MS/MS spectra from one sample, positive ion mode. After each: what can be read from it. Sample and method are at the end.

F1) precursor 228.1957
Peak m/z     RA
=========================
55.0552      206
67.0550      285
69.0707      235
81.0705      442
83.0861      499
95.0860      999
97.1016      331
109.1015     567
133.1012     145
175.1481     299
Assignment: The ion is C13H26NO2+. Likely class: Fatty Acyls. (p = 1.00). Elutes at 9.3 min.
Assigned peaks: 175.1481 = C13H19+ loss of 2 H2O + NH3 | 133.1012 = C10H13+ loss of C3H13NO2 | 109.1015 = C8H13+ | 97.1016 = C7H13+ | 95.0860 = C7H11+ | 83.0861 = C6H11+ | 81.0705 = C6H9+ | 69.0707 = C5H9+ | 67.0550 = C5H7+ | 55.0552 = C4H7+

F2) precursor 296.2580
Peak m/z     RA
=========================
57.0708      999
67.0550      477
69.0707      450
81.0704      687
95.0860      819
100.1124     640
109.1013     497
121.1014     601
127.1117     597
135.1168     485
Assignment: The ion is C18H34NO2+. (p = 1.00). Elutes at 9.5 min.
Assigned peaks: 135.1168 = C10H15+ | 127.1117 = C8H15O+ | 121.1014 = C9H13+ | 109.1013 = C8H13+ | 100.1124 = C6H14N+ | 95.0860 = C7H11+ | 81.0704 = C6H9+ | 69.0707 = C5H9+ | 67.0550 = C5H7+ | 57.0708 = C4H9+

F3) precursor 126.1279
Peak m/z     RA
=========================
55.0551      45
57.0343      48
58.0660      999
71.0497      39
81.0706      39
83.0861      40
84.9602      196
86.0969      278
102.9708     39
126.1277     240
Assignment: The ion is C8H16N+. Possibly formed in the source. (p = 0.97). Elutes at 9.6 min.
Assigned peaks: 126.1277 = precursor | 86.0969 = C5H12N+ loss of C3H4 | 58.0660 = C3H8N+ loss of C5H8 | 55.0551 = C4H7+ loss of C4H9N

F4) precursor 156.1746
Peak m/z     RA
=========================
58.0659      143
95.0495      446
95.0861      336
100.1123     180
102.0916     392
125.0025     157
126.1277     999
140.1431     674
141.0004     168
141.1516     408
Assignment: The ion is C10H22N+. (p = 0.98). Elutes at 10.0 min.
Assigned peaks: 140.1431 = C9H18N+ loss of CH4 | 126.1277 = C8H16N+ loss of C2H6 | 100.1123 = C6H14N+ loss of C4H8 | 58.0659 = C3H8N+ loss of C7H14

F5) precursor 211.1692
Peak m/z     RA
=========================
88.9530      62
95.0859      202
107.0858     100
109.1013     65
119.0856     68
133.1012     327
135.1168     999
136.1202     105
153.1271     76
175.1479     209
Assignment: C13H23O2+; most likely C13H22O2 as [M+H]+. No structure assigned. (p = 0.99). Elutes at 10.1 min.
Assigned peaks: 175.1479 = C13H19+ loss of 2 H2O | 153.1271 = C10H17O+ loss of C3H6O | 135.1168 = C10H15+ loss of C3H8O2 | 133.1012 = C10H13+ loss of C3H10O2 | 109.1013 = C8H13+ | 107.0858 = C8H11+ | 95.0859 = C7H11+

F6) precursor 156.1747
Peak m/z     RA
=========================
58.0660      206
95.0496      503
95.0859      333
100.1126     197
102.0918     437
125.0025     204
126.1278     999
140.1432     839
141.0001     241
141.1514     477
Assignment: The ion is C10H22N+. (p = 0.98). Elutes at 10.5 min.
Assigned peaks: 140.1432 = C9H18N+ loss of CH4 | 126.1278 = C8H16N+ loss of C2H6 | 100.1126 = C6H14N+ loss of C4H8 | 58.0660 = C3H8N+ loss of C7H14

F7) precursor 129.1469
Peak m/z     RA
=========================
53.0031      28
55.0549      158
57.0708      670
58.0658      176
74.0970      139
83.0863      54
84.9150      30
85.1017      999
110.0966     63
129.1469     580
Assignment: Not annotated. Elutes at 10.8 min.

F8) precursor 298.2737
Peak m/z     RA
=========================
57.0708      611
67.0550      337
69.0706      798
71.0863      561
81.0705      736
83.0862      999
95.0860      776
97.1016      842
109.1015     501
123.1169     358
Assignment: The ion is C18H36NO2+. (p = 1.00). Elutes at 11.9 min.
Assigned peaks: 123.1169 = C9H15+ | 109.1015 = C8H13+ | 97.1016 = C7H13+ | 95.0860 = C7H11+ | 83.0862 = C6H11+ | 81.0705 = C6H9+ | 71.0863 = C5H11+ | 69.0706 = C5H9+ | 67.0550 = C5H7+ | 57.0708 = C4H9+

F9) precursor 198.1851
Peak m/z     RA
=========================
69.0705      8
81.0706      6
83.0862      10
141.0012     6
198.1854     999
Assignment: The ion is C12H24NO+. (p = 1.00). Elutes at 12.4 min.
Assigned peaks: 198.1854 = precursor | 83.0862 = C6H11+ | 81.0706 = C6H9+ | 69.0705 = C5H9+

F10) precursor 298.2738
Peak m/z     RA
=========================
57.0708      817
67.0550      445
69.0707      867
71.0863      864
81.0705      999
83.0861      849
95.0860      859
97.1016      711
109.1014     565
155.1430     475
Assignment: The ion is C18H36NO2+. (p = 1.00). Elutes at 12.6 min.
Assigned peaks: 155.1430 = C10H19O+ | 109.1014 = C8H13+ | 97.1016 = C7H13+ | 95.0860 = C7H11+ | 83.0861 = C6H11+ | 81.0705 = C6H9+ | 71.0863 = C5H11+ | 69.0707 = C5H9+ | 67.0550 = C5H7+ | 57.0708 = C4H9+

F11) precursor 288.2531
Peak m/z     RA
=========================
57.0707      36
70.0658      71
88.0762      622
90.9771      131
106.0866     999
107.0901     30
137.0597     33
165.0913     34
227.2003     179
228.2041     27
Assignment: C16H33NO3, seen as [M+H]+. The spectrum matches Lauryl diethanolamide, CCCCCCCCCCCC(=O)N(CCO)CCO (MSI level 2). Chain isomers are possible. (Lipids and lipid-like molecules / Fatty Acyls). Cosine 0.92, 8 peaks. Elutes at 13.7 min.
Assigned peaks: 227.2003 = C14H27O2+ loss of C2H7NO | 106.0866 = C4H12NO2+ | 88.0762 = C4H10NO+ | 70.0658 = C4H8N+ | 57.0707 = C4H9+

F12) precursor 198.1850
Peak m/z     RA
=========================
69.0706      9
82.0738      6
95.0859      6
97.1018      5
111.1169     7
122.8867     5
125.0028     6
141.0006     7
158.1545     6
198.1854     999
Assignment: The ion is C12H24NO+. (p = 0.94). Elutes at 14.3 min.
Structure candidates, most likely first: 12-Aminododecanoic acid, NCCCCCCCCCCCC(=O)O as [M+H-H2O]+, p=0.04 | N-[2-(4-methylcyclohexyl)propan-2-yl]acetamide, CC(=O)NC(C)(C)C1CCC(C)CC1 as [M+H]+, p=0.04 | CCCCC(C)C=C(C)CCC(N)=O as [M+H]+ (in silico), p=0.03 | not listed, p=0.89
Assigned peaks: 198.1854 = precursor | 158.1545 = C9H20NO+ loss of C3H4 | 111.1169 = C8H15+ loss of C4H9NO | 97.1018 = C7H13+ | 95.0859 = C7H11+ | 69.0706 = C5H9+

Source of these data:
Organism listed for the study: Water
Preparation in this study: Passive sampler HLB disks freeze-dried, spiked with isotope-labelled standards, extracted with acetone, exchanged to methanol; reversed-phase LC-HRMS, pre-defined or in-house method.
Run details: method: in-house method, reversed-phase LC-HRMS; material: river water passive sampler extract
